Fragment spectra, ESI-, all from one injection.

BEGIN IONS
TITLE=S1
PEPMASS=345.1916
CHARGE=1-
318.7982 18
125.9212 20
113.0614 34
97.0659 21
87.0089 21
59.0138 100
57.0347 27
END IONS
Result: Ion formula C17H29O7-; adduct and structure open. Confidence 0.98. tR 1192 s. CE 30.
Peaks:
113.0614: C6H9O2-
97.0659: C6H9O-
87.0089: C3H3O3-
59.0138: C2H3O2-
57.0347: C3H5O-

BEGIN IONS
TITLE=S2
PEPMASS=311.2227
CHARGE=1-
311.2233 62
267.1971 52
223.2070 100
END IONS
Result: Ion formula C18H31O4-; adduct and structure open. Confidence 0.98. tR 1190 s. CE 30.
Peaks:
311.2233: precursor
267.1971: C16H27O3- (C2H4O lost)
223.2070: C15H27O- (C3H4O3 lost)

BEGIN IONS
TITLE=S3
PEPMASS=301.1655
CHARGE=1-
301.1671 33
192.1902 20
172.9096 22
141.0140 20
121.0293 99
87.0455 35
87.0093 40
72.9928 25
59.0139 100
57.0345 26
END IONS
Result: Ion formula C15H25O6-; adduct and structure open. Confidence 0.99. tR 1184 s. CE 30.
Peaks:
301.1671: precursor
121.0293: C7H5O2- (C8H20O4 lost)
87.0455: C4H7O2-
87.0093: C3H3O3-
72.9928: C2HO3-
59.0139: C2H3O2-
57.0345: C3H5O-

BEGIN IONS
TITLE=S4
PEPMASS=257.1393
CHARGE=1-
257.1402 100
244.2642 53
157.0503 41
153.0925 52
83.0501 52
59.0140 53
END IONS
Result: Ion formula C13H21O5-; adduct and structure open. Confidence 0.92. tR 1187 s. CE 30.
Peaks:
257.1402: precursor
157.0503: C7H9O4- (C6H12O lost)
153.0925: C9H13O2- (C4H8O3 lost)
83.0501: C5H7O- (C8H14O4 lost)
59.0140: C2H3O2- (C11H18O3 lost)

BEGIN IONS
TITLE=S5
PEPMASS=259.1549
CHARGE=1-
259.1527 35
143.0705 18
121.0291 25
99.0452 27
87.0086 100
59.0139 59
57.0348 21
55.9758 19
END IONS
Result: Ion formula C13H23O5-; adduct and structure open. Confidence 1.00. tR 1190 s. CE 30.
Peaks:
259.1527: precursor
143.0705: C7H11O3- (C6H12O2 lost)
121.0291: C7H5O2- (C6H18O3 lost)
99.0452: C5H7O2- (C8H16O3 lost)
87.0086: C3H3O3- (C10H20O2 lost)
59.0139: C2H3O2-
57.0348: C3H5O-

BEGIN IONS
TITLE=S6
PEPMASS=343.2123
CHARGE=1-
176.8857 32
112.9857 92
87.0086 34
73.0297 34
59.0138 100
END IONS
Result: Ion formula C18H31O6-; adduct and structure open. Confidence 0.91. tR 1186 s. CE 30.
Peaks:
87.0086: C3H3O3-
73.0297: C3H5O2-
59.0138: C2H3O2-

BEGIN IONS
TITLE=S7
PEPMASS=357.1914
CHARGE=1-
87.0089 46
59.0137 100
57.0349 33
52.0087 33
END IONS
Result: Ion formula C18H29O7-; adduct and structure open. Confidence 0.97. tR 1198 s. CE 30.
Peaks:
87.0089: C3H3O3-
59.0137: C2H3O2-
57.0349: C3H5O-

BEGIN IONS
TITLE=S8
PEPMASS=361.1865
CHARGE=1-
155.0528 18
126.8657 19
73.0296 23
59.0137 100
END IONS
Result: Ion formula C17H29O8-; adduct and structure open. Confidence 0.98. tR 1193 s. CE 30.
Peaks:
73.0296: C3H5O2-
59.0137: C2H3O2-

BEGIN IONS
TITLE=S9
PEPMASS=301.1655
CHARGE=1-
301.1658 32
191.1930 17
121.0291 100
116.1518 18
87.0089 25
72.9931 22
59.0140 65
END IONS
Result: Ion formula C15H25O6-; adduct and structure open. Confidence 0.96. tR 1196 s. CE 30.
Peaks:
301.1658: precursor
121.0291: C7H5O2- (C8H20O4 lost)
87.0089: C3H3O3-
72.9931: C2HO3-
59.0140: C2H3O2-

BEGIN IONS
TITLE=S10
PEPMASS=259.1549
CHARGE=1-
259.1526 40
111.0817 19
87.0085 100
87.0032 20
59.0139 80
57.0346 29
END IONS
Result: Ion formula C13H23O5-; adduct and structure open. Confidence 0.97. tR 1184 s. CE 30.
Peaks:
259.1526: precursor
111.0817: C7H11O- (C6H12O4 lost)
87.0085: C3H3O3- (C10H20O2 lost)
59.0139: C2H3O2-
57.0346: C3H5O-

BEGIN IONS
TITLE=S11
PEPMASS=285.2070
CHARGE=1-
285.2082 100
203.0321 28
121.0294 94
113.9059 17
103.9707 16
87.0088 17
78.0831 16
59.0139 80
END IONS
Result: Ion formula C16H29O4-; adduct and structure open. Confidence 1.00. tR 1182 s. CE 30.
Peaks:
285.2082: precursor
121.0294: C7H5O2- (C9H24O2 lost)
87.0088: C3H3O3- (C13H26O lost)
59.0139: C2H3O2-

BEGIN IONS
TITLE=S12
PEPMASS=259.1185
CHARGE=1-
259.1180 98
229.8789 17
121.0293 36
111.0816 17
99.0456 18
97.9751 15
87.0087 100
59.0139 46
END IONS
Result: Ion formula C12H19O6-; adduct and structure open. Confidence 0.99. tR 1188 s. CE 30.
Peaks:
259.1180: precursor
121.0293: C7H5O2- (C5H14O4 lost)
111.0816: C7H11O- (C5H8O5 lost)
99.0456: C5H7O2- (C7H12O4 lost)
87.0087: C3H3O3- (C9H16O3 lost)
59.0139: C2H3O2-

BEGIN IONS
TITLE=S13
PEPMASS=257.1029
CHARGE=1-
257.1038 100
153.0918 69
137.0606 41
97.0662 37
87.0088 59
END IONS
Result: Ion formula C12H17O6-; adduct and structure open. Confidence 0.98. tR 1197 s. CE 30.
Peaks:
257.1038: precursor
153.0918: C9H13O2- (C3H4O4 lost)
137.0606: C8H9O2- (C4H8O4 lost)
97.0662: C6H9O- (C6H8O5 lost)
87.0088: C3H3O3- (C9H14O3 lost)

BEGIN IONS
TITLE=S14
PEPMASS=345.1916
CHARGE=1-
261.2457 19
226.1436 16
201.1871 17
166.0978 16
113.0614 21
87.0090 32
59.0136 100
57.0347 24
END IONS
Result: Ion formula C17H29O7-; adduct and structure open. Confidence 0.98. tR 1184 s. CE 30.
Peaks:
113.0614: C6H9O2-
87.0090: C3H3O3-
59.0136: C2H3O2-
57.0347: C3H5O-

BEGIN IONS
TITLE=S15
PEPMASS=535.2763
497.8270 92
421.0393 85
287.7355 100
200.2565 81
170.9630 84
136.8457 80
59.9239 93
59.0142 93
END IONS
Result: Unassigned. tR 1195 s. CE 30.

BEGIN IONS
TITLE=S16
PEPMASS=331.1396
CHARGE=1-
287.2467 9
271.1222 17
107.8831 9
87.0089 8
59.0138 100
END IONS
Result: Ion formula C15H23O8-; adduct and structure open. Confidence 0.94. tR 1188 s. CE 30.
Peaks:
87.0089: C3H3O3-
59.0138: C2H3O2-

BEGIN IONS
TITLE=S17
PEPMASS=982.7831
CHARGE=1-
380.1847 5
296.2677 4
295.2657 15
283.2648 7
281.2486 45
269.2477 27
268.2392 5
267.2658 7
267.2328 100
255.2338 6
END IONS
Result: No confident match or formula. tR 1196 s. CE 30.

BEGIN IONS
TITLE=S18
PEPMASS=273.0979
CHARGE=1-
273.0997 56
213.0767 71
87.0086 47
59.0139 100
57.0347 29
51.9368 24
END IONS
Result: Ion formula C12H17O7-; adduct and structure open. Confidence 0.99. tR 1198 s. CE 30.
Peaks:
273.0997: precursor
213.0767: C10H13O5- (C2H4O2 lost)
87.0086: C3H3O3- (C9H14O4 lost)
59.0139: C2H3O2-
57.0347: C3H5O-

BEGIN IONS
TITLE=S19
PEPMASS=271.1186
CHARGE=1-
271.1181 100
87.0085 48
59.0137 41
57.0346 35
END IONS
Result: Ion formula C13H19O6-; adduct and structure open. Confidence 0.99. tR 1191 s. CE 30.
Peaks:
271.1181: precursor
87.0085: C3H3O3- (C10H16O3 lost)
59.0137: C2H3O2-
57.0346: C3H5O-

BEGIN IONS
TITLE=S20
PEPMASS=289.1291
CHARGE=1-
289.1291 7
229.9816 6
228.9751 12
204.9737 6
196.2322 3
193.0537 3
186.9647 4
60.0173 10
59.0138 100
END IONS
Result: Ion formula C13H21O7-; adduct and structure open. Another ion of the same compound would help confirm this. Confidence 0.94. tR 1197 s. CE 30.
Peaks:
289.1291: precursor
59.0138: C2H3O2-

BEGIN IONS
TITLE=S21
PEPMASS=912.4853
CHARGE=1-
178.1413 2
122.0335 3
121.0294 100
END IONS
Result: Unassigned. tR 1187 s. CE 30.

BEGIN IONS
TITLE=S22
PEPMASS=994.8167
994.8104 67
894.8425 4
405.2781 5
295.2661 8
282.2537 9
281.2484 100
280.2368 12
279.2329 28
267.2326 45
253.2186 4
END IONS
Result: No confident match or formula. tR 1186 s. CE 30.

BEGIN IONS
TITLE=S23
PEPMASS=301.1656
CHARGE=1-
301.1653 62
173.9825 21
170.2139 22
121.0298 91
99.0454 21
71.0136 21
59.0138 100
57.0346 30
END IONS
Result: Ion formula C15H25O6-; adduct and structure open. Confidence 0.99. tR 1190 s. CE 30.
Peaks:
301.1653: precursor
121.0298: C7H5O2- (C8H20O4 lost)
99.0454: C5H7O2-
71.0136: C3H3O2-
59.0138: C2H3O2-
57.0346: C3H5O-

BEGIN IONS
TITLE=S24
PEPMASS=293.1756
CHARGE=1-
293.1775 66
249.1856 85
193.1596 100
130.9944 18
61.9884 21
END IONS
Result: Ion formula C17H25O4-; adduct and structure open. Confidence 0.99. tR 1183 s. CE 30.
Peaks:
293.1775: precursor
249.1856: C16H25O2- (CO2 lost)
193.1596: C13H21O- (C4H4O3 lost)

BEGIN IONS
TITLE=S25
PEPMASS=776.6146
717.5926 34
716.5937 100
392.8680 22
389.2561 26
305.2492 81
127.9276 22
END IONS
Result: Not annotated. tR 1183 s. CE 30.

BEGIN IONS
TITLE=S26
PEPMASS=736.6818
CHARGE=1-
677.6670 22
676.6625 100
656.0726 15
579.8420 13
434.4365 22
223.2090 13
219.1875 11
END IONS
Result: C46H90NO5-; most likely C44H87NO3 as [M+CH3COO]-. No structure assigned. Class: Sphingolipids. Confidence 0.94. tR 1190 s. CE 30.
Peaks:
676.6625: C44H86NO3- (C2H4O2 lost)
434.4365: C29H56NO-

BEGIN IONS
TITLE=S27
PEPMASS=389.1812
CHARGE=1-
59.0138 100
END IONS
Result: Ion formula C18H29O9-; adduct and structure open. Confidence 0.94. tR 1194 s. CE 30.
Peaks:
59.0138: C2H3O2-

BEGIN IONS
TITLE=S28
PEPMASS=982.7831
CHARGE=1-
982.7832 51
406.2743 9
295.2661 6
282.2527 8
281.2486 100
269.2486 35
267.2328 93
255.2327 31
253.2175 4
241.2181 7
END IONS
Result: Unknown. tR 1189 s. CE 30.

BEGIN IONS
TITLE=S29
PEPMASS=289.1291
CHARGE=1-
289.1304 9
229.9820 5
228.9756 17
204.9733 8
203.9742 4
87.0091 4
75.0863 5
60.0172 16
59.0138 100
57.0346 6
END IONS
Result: Ion formula C13H21O7-; adduct and structure open. Another ion of the same compound would help confirm this. Confidence 0.96. tR 1185 s. CE 30.
Peaks:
289.1304: precursor
87.0091: C3H3O3-
59.0138: C2H3O2-
57.0346: C3H5O-

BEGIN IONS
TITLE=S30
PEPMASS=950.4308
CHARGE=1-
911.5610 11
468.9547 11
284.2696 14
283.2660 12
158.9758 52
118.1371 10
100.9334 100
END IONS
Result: No annotation. tR 1188 s. CE 30.

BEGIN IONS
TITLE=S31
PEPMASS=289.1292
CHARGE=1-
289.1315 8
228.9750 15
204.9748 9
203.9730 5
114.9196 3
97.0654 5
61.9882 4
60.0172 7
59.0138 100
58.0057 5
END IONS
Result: Ion formula C13H21O7-; adduct and structure open. Another ion of the same compound would help confirm this. Confidence 0.96. tR 1191 s. CE 30.
Peaks:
289.1315: precursor
97.0654: C6H9O- (C7H12O6 lost)
59.0138: C2H3O2-

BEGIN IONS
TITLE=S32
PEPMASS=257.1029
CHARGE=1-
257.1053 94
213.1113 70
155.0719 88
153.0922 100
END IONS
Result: Ion formula C12H17O6-; adduct and structure open. Confidence 0.93. tR 1185 s. CE 30.
Possible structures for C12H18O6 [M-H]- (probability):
2,6-diacetyl-3-methylheptanedioic acid, CC(=O)C(CCC(C)C(C(C)=O)C(=O)O)C(=O)O: 0.09
C=CC(C(=O)O)C1OC(OC)C2OC(C)(C)OC21: 0.03
none of these: 0.88
Peaks:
257.1053: precursor
155.0719: C8H11O3- (C4H6O3 lost)
153.0922: C9H13O2- (C3H4O4 lost)

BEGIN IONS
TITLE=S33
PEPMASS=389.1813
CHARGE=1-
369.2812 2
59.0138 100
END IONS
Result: Ion formula C18H29O9-; adduct and structure open. Confidence 0.95. tR 1188 s. CE 30.
Peaks:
59.0138: C2H3O2-

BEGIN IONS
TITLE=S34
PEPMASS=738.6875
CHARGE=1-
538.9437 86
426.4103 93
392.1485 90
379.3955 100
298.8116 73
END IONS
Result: No annotation. tR 1185 s. CE 30.

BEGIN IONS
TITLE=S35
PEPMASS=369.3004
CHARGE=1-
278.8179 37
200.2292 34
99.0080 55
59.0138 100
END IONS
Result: Ion formula C22H41O4-; adduct and structure open. Confidence 0.97. tR 1186 s. CE 30.
Peaks:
99.0080: C4H3O3-
59.0138: C2H3O2-

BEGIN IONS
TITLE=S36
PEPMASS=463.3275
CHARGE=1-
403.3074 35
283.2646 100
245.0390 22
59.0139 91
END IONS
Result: Ion formula C24H47O8-; adduct and structure open. Another ion of the same compound would help confirm this. Confidence 0.93. tR 1186 s. CE 30.
Peaks:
403.3074: C22H43O6- (C2H4O2 lost)
283.2646: C18H35O2- (C6H12O6 lost)
59.0139: C2H3O2-

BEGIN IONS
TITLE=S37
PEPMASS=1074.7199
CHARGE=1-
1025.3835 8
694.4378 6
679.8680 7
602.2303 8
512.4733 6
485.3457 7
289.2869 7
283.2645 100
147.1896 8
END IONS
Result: Unassigned. tR 1188 s. CE 30.

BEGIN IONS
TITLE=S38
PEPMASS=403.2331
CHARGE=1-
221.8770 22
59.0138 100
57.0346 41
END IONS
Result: Ion formula C20H35O8-; adduct and structure open. Confidence 0.94. tR 1189 s. CE 30.
Peaks:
59.0138: C2H3O2-
57.0346: C3H5O-

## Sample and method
Source: Caenorhabditis elegans
Mass spectrometer: Thermo Orbitrap ID-X Tribrid
Genotype: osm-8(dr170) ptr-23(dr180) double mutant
Method: negative mode lipidomics, C18
Medium: NGM plates with OP50, 51 mM NaCl
Time: day 1 adult
Material: whole worms (day 1 adults)
This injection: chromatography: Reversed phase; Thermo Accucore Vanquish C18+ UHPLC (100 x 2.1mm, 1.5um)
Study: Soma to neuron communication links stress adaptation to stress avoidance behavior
